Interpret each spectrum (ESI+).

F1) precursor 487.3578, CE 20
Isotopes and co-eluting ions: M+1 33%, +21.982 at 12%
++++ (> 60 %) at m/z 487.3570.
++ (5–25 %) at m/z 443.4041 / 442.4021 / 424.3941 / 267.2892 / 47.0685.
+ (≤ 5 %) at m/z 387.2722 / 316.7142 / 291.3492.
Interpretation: No annotation. Eluted at 1219 s.

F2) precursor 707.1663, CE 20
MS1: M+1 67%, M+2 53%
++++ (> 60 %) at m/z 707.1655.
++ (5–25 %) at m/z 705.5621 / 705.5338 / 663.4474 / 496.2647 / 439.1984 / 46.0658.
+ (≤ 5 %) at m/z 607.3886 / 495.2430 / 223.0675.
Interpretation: Not annotated. Eluted at 1196 s.

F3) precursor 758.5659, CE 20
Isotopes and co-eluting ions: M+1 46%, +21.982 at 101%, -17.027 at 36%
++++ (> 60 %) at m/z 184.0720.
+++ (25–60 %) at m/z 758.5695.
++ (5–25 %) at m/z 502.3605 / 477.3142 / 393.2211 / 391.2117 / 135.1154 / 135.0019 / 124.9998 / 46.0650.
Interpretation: Level 3: PC 34:2 | C42H80NO8P | [M+H]+. Only the total of carbons and double bonds is known. Eluted at 1188 s.
Annotated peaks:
- 46.0650 C2H8N+
- 124.9998 C2H6O4P+
- 135.1154 C10H15+
- 184.0720 C5H15NO4P+
- 758.5695 C42H81NO8P+ (precursor)

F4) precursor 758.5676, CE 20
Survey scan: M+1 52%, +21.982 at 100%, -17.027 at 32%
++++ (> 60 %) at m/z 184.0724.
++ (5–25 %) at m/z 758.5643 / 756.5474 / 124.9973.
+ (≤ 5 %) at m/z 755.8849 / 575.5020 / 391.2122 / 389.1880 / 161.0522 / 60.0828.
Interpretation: phosphatidylcholine; PC 34:2; C42H80NO8P; [M+H]+. Eluted at 1202 s.
Annotated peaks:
- 184.0724 C5H15NO4P+
- 758.5643 C42H81NO8P+ (precursor)

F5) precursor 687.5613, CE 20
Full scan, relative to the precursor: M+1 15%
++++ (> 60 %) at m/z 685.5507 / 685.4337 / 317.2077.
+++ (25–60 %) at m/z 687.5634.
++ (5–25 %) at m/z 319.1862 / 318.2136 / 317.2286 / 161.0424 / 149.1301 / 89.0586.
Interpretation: Unknown. Eluted at 1188 s.

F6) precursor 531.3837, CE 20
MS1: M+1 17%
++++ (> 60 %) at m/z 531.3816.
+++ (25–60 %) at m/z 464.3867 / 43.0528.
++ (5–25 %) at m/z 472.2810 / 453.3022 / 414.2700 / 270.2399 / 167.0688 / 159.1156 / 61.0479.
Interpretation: Not annotated. Eluted at 1206 s.

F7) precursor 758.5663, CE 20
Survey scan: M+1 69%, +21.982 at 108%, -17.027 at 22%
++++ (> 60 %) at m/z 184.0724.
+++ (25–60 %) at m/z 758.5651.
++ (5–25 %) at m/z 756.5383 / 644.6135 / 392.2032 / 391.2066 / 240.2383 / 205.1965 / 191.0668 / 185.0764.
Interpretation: Level 3: PC 34:2 | C42H80NO8P | [M+H]+. Eluted at 1206 s.
Annotated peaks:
- 184.0724 C5H15NO4P+
- 758.5651 C42H81NO8P+ (precursor)

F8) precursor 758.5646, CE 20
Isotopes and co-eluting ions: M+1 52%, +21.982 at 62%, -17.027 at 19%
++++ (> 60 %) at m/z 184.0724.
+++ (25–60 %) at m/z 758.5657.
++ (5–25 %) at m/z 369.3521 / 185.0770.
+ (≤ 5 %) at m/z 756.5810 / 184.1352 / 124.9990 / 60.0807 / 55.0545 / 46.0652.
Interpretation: Lipid: PC 34:2 (C42H80NO8P, [M+H]+). Eluted at 1213 s.
Annotated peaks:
- 184.0724 C5H15NO4P+
- 758.5657 C42H81NO8P+ (precursor)

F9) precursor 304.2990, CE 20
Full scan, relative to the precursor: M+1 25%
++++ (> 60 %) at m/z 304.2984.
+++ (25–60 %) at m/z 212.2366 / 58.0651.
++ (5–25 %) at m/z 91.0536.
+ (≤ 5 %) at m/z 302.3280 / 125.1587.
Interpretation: Composition C21H38N+; not identified further. Class: Benzene and substituted derivatives. Eluted at 1217 s.
Annotated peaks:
- 58.0651 C3H8N+
- 91.0536 C7H7+
- 212.2366 C14H30N+ (loss of C7H8)
- 304.2984 C21H38N+ (precursor)

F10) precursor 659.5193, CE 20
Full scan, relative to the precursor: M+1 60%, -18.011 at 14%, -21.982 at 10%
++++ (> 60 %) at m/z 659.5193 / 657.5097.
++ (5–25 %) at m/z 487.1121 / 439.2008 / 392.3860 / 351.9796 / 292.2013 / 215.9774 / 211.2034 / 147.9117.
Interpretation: Unknown. Eluted at 1221 s.

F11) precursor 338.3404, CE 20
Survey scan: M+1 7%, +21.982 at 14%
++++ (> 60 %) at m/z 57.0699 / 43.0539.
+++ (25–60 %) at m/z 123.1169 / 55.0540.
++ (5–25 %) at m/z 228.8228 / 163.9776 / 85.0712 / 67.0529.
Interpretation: Best ion formula, uncertain: C22H44NO+. Eluted at 1196 s.
Annotated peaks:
- 43.0539 C3H7+
- 55.0540 C4H7+
- 57.0699 C4H9+
- 123.1169 C9H15+

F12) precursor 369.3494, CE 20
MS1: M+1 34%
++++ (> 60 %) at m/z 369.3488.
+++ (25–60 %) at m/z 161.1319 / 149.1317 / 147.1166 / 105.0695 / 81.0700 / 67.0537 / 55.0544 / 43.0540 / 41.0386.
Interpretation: Composition C27H45+; not identified further. Eluted at 1220 s.
Annotated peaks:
- 41.0386 C3H5+
- 43.0540 C3H7+
- 55.0544 C4H7+
- 67.0537 C5H7+
- 81.0700 C6H9+
- 105.0695 C8H9+
- 147.1166 C11H15+
- 149.1317 C11H17+
- 161.1319 C12H17+
- 369.3488 C27H45+ (precursor)

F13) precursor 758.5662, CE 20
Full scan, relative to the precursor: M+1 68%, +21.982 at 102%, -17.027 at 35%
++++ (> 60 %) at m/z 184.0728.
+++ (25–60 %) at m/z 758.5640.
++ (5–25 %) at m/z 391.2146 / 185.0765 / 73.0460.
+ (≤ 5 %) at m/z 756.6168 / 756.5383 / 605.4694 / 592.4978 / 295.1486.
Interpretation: Fragments are those of a phosphatidylcholine. Mass fits PC 34:2, C42H80NO8P, as [M+H]+. Eluted at 1185 s.
Annotated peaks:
- 184.0728 C5H15NO4P+
- 758.5640 C42H81NO8P+ (precursor)

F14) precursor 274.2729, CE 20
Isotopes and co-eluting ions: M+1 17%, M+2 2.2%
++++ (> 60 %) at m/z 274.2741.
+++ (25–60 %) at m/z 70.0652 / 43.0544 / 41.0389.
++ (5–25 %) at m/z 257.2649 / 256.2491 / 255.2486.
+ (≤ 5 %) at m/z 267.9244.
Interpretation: Composition C16H36NO2+; not identified further. Class: Fatty Acyls. Eluted at 1206 s.
Annotated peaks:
- 41.0389 C3H5+
- 43.0544 C3H7+
- 274.2741 C16H36NO2+ (precursor)

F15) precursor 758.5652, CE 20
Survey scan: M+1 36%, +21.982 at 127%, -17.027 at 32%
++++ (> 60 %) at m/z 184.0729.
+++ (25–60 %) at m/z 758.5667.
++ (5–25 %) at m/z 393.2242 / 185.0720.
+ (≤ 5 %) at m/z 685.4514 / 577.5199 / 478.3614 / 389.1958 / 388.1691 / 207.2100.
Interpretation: Level 3: PC 34:2 | C42H80NO8P | [M+H]+. Eluted at 1178 s.
Annotated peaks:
- 184.0729 C5H15NO4P+
- 207.2100 C15H27+
- 758.5667 C42H81NO8P+ (precursor)

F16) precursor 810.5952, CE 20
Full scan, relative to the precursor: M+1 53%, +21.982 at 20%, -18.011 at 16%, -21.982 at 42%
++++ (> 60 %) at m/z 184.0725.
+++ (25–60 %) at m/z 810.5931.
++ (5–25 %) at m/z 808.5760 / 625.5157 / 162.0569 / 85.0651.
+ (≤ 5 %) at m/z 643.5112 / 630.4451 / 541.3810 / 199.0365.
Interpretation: PC 38:4, C46H84NO8P, [M+H]+; phosphatidylcholine by its class-specific fragments. Eluted at 1221 s.
Annotated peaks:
- 85.0651 C5H9O+
- 184.0725 C5H15NO4P+
- 199.0365 C5H12O6P+
- 630.4451 C34H65NO7P+ (loss of C12H20O)
- 810.5931 C46H85NO8P+ (precursor)

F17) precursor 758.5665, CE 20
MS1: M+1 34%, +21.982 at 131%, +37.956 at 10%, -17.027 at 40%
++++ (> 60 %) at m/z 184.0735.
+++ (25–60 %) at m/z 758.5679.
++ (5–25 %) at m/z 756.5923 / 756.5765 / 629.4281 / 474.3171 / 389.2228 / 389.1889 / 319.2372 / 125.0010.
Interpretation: [M+H]+ of PC 34:2, C42H80NO8P (rule-based lipid annotation). Eluted at 1202 s.
Annotated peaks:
- 184.0735 C5H15NO4P+
- 319.2372 C17H36O3P+
- 389.2228 C23H34O3P+
- 474.3171 C21H49NO8P+
- 758.5679 C42H81NO8P+ (precursor)

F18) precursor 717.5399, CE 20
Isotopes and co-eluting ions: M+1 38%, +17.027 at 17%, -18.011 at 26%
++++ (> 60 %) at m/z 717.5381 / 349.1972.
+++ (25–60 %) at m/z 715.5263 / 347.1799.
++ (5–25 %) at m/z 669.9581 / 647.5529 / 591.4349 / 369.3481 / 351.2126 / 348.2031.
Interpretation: Unassigned. Eluted at 1189 s.

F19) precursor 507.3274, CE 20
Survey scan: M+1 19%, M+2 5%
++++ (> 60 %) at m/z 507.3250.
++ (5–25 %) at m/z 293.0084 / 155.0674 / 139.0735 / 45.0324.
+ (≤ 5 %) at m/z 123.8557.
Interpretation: Unknown. Eluted at 1208 s.

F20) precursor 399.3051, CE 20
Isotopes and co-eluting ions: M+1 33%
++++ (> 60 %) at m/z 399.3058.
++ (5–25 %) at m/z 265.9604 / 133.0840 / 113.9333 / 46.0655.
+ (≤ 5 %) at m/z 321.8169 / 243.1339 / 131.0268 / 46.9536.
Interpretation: No annotation. Eluted at 1201 s.

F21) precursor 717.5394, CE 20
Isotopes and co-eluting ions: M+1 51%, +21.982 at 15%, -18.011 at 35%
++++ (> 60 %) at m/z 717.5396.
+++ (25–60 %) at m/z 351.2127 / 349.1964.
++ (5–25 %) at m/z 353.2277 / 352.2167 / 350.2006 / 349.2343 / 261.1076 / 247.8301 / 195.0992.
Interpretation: Unassigned. Eluted at 1208 s.

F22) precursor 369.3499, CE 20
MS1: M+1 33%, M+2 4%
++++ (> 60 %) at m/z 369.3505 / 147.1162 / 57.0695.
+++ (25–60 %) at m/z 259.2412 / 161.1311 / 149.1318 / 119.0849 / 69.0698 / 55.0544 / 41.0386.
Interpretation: Composition C27H45+; not identified further. Class: Steroids and steroid derivatives. Eluted at 1222 s.
Annotated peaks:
- 41.0386 C3H5+
- 55.0544 C4H7+
- 57.0695 C4H9+
- 69.0698 C5H9+
- 119.0849 C9H11+
- 147.1162 C11H15+
- 149.1318 C11H17+
- 161.1311 C12H17+
- 259.2412 C19H31+ (loss of C8H14)
- 369.3505 C27H45+ (precursor)

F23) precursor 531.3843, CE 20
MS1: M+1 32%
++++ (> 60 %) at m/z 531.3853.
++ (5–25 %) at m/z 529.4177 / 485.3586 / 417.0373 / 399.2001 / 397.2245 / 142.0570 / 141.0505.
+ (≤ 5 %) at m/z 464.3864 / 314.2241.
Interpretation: Unknown. Eluted at 1218 s.

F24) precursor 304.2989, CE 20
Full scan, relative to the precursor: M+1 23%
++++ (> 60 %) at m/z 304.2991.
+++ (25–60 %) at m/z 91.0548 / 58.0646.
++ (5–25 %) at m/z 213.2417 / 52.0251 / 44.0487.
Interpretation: Composition C21H38N+; not identified further. Eluted at 1193 s.
Annotated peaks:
- 44.0487 C2H6N+
- 58.0646 C3H8N+
- 91.0548 C7H7+
- 304.2991 C21H38N+ (precursor)

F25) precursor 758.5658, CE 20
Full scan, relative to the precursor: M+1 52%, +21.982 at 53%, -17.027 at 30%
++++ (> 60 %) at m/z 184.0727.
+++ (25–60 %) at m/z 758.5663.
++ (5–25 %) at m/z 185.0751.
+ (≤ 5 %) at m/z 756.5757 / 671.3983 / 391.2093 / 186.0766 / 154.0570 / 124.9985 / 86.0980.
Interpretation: [M+H]+ of PC 34:2, C42H80NO8P (rule-based lipid annotation). Eluted at 1214 s.
Annotated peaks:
- 184.0727 C5H15NO4P+
- 758.5663 C42H81NO8P+ (precursor)

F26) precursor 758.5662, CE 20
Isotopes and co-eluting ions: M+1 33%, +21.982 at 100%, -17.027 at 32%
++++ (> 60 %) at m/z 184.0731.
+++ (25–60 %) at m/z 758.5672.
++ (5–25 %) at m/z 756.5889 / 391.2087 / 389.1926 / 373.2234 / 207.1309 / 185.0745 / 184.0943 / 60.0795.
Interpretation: phosphatidylcholine; PC 34:2; C42H80NO8P; [M+H]+. Eluted at 1190 s.
Annotated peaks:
- 184.0731 C5H15NO4P+
- 758.5672 C42H81NO8P+ (precursor)

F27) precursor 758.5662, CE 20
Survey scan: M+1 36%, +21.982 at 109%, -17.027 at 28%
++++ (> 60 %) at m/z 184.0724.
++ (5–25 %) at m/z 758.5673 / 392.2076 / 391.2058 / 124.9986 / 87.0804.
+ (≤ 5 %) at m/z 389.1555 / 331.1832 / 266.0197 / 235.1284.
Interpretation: Fragments are those of a phosphatidylcholine. Mass fits PC 34:2, C42H80NO8P, as [M+H]+. Eluted at 1187 s.
Annotated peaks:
- 87.0804 C5H11O+
- 124.9986 C2H6O4P+
- 184.0724 C5H15NO4P+
- 758.5673 C42H81NO8P+ (precursor)

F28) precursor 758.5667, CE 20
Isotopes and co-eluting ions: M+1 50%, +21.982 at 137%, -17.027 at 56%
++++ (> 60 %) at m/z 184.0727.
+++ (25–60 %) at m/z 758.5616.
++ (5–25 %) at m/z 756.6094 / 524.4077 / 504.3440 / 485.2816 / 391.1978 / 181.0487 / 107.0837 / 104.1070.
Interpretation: Fragments are those of a phosphatidylcholine. Mass fits PC 34:2, C42H80NO8P, as [M+H]+. Eluted at 1186 s.
Annotated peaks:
- 104.1070 C5H14NO+
- 181.0487 C9H9O4+
- 184.0727 C5H15NO4P+
- 504.3440 C26H51NO6P+
- 758.5616 C42H81NO8P+ (precursor)

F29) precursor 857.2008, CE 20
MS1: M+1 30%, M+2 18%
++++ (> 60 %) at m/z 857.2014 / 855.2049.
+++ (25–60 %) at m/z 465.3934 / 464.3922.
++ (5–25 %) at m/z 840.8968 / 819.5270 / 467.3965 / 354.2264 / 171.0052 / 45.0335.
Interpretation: Unknown. Eluted at 1194 s.

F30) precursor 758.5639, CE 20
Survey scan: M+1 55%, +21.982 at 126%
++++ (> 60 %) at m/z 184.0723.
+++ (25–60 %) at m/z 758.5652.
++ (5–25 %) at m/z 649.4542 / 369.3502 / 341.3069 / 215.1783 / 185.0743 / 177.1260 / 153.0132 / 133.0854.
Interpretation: PC 34:2, C42H80NO8P, [M+H]+; phosphatidylcholine by its class-specific fragments. Eluted at 1189 s.
Annotated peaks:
- 177.1260 C12H17O+
- 184.0723 C5H15NO4P+
- 215.1783 C16H23+
- 369.3502 C27H45+
- 758.5652 C42H81NO8P+ (precursor)

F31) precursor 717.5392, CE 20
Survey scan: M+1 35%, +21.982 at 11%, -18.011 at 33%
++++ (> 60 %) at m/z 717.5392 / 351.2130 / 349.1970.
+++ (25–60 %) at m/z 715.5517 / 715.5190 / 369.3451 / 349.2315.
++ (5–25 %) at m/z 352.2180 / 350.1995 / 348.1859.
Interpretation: Unassigned. Eluted at 1203 s.

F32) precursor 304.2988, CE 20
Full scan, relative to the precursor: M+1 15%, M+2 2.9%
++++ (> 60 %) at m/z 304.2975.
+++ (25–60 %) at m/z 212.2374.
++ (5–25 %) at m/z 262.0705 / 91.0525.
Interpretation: Composition C21H38N+; not identified further. Eluted at 1180 s.
Annotated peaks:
- 212.2374 C14H30N+ (loss of C7H8)
- 304.2975 C21H38N+ (precursor)

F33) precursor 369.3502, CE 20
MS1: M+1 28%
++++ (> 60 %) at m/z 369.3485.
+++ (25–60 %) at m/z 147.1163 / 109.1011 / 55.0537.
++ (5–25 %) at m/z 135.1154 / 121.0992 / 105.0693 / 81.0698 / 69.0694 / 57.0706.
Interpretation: Composition C27H45+; not identified further. Eluted at 1223 s.
Annotated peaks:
- 55.0537 C4H7+
- 57.0706 C4H9+
- 69.0694 C5H9+
- 81.0698 C6H9+
- 105.0693 C8H9+
- 109.1011 C8H13+
- 135.1154 C10H15+
- 147.1163 C11H15+
- 369.3485 C27H45+ (precursor)

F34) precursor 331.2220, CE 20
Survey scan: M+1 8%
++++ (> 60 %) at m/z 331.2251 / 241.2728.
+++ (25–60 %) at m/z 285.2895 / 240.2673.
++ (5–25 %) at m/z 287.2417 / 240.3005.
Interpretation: No confident match or formula. Eluted at 1189 s.

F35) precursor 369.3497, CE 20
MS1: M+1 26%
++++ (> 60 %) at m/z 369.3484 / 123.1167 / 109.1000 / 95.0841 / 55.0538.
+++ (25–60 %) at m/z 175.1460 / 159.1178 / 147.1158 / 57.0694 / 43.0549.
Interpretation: Composition C27H45+; not identified further. Eluted at 1214 s.
Annotated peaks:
- 43.0549 C3H7+
- 55.0538 C4H7+
- 57.0694 C4H9+
- 109.1000 C8H13+
- 123.1167 C9H15+
- 147.1158 C11H15+
- 369.3484 C27H45+ (precursor)

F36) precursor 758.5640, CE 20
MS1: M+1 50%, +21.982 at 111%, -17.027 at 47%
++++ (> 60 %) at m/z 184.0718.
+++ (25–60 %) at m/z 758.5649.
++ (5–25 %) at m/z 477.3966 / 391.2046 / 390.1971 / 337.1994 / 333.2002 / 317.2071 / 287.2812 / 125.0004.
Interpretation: [M+H]+ of PC 34:2, C42H80NO8P (rule-based lipid annotation). Eluted at 1203 s.
Annotated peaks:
- 184.0718 C5H15NO4P+
- 337.1994 C19H29O5+
- 758.5649 C42H81NO8P+ (precursor)

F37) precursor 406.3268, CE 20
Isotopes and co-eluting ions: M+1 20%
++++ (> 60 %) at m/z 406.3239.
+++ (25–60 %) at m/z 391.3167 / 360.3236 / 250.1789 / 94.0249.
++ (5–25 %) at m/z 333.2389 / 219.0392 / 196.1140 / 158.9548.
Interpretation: Unknown. Eluted at 1189 s.

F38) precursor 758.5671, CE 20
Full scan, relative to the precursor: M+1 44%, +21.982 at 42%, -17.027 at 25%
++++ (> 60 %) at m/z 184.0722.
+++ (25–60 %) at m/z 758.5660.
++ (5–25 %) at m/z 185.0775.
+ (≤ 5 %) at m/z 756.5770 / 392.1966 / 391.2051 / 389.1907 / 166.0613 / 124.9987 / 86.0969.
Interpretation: [M+H]+ of PC 34:2, C42H80NO8P (rule-based lipid annotation). Sum composition; the individual chains are not resolved. Eluted at 1214 s.
Annotated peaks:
- 184.0722 C5H15NO4P+
- 758.5660 C42H81NO8P+ (precursor)

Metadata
Organism or sample type: Homo sapiens
Instrument: Bruker TIMS tof MS
Study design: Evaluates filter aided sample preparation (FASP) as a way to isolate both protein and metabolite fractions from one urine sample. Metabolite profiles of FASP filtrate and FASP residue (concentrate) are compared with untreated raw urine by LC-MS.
Material: urine
Extract: FASP residue (concentrate)
Sample: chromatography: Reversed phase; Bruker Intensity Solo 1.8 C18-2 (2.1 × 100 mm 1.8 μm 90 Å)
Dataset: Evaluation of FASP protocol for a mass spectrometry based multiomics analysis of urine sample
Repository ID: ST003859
